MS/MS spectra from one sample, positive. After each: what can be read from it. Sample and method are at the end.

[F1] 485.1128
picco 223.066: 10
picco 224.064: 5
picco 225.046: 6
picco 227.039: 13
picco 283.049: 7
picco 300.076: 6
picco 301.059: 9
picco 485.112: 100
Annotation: Ion formula C23H21F3N2NaO3S+; adduct and structure open. This ion alone may not settle the call. Estimated probability 0.90. Elutes at 7.7 min.
Peaks: 485.112: C23H21F3N2NaO3S+ precursor; 227.039: C11H6F2N2Na+

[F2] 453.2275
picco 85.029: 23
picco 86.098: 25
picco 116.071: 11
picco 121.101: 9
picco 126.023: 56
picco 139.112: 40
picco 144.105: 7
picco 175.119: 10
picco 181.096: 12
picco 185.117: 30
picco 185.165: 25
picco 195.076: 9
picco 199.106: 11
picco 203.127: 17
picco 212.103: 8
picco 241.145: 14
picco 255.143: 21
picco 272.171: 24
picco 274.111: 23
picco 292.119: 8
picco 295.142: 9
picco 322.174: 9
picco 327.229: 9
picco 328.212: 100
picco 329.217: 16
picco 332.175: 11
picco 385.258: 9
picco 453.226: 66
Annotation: Likely formula C19H36N2O8S ([M+H]+, ion C19H37N2O8S+). Estimated probability 0.90. Elutes at 3.0 min.
Possible structures for C19H36N2O8S [M+H]+ (probability): C[N+](C)(C)CC(CC(=O)[O-])OC(=O)CCCCCCCCC(=O)NCCS(=O)(=O)O (in silico), p=22%; something else, p=78%
Peaks: 453.226: C19H37N2O8S+ precursor; 328.212: C17H30NO5+ loss of C2H7NO3S; 327.229: C17H31N2O4+ loss of C2H6O4S; 274.111: C12H20NO4S+ loss of C7H17NO4; 255.143: C10H23O7+ loss of C9H14N2OS; 241.145: C13H21O4+; 203.127: C10H19O4+; 195.076: C9H11N2O3+; 185.165: C10H21N2O+; 185.117: C10H17O3+; 181.096: C9H13N2O2+; 139.112: C9H15O+; 126.023: C2H8NO3S+; 121.101: C9H13+; 116.071: C5H10NO2+; 85.029: C4H5O2+

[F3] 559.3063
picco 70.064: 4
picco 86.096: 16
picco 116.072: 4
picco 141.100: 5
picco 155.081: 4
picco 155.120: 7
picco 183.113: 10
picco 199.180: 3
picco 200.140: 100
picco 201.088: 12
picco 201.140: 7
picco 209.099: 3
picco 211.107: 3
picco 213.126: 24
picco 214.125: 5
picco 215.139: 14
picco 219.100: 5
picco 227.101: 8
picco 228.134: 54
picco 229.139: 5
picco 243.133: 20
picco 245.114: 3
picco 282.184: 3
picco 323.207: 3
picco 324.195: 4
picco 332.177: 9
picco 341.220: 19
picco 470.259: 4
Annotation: Likely formula C24H42N6O9 ([M+H]+, ion C24H43N6O9+). Estimated probability 0.90. Elutes at 3.0 min.
Peaks: 332.177: C9H26N5O8+; 243.133: C11H19N2O4+; 228.134: C10H18N3O3+; 215.139: C10H19N2O3+; 213.126: C13H15N3+•; 201.088: C9H9N6+; 200.140: C9H18N3O2+; 183.113: C9H15N2O2+; 86.096: C5H12N+; 70.064: C4H8N+

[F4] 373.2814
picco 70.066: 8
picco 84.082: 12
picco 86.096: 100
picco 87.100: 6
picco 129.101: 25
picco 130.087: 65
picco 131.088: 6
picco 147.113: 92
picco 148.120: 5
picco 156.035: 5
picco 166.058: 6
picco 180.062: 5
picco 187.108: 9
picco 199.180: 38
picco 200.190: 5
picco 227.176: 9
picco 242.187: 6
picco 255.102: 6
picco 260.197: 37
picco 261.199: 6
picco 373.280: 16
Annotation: [M+H]+ of isoleucylisoleucyllysine (C18H36N4O4); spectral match. CCC(C)C(N)C(=O)NC(C(=O)NC(CCCCN)C(=O)O)C(C)CC Regioisomers cannot be ruled out by MS2. Compound class: Organic Polymers / Polypeptides. Elutes at 0.6 min.
Peaks: 373.280: C18H37N4O4+ precursor; 260.197: C12H26N3O3+ loss of C6H11NO; 242.187: C12H24N3O2+ loss of C6H13NO2; 227.176: C12H23N2O2+ loss of C6H14N2O2; 199.180: C11H23N2O+ loss of C7H14N2O3; 147.113: C6H15N2O2+; 86.096: C5H12N+; 70.066: C4H8N+

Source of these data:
Organism or sample type: Acinonyx jubatus
MS platform: maXis
Study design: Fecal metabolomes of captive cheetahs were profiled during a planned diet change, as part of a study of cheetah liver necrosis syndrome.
Sample: material: feces; extract: 50% methanol; treatment: beef-only diet; method: C18 UHPLC, maXis Q-TOF, positive mode
Data set: SEED - Cheetah diet / livers necrosis study - Ion Identity Networking
Accession: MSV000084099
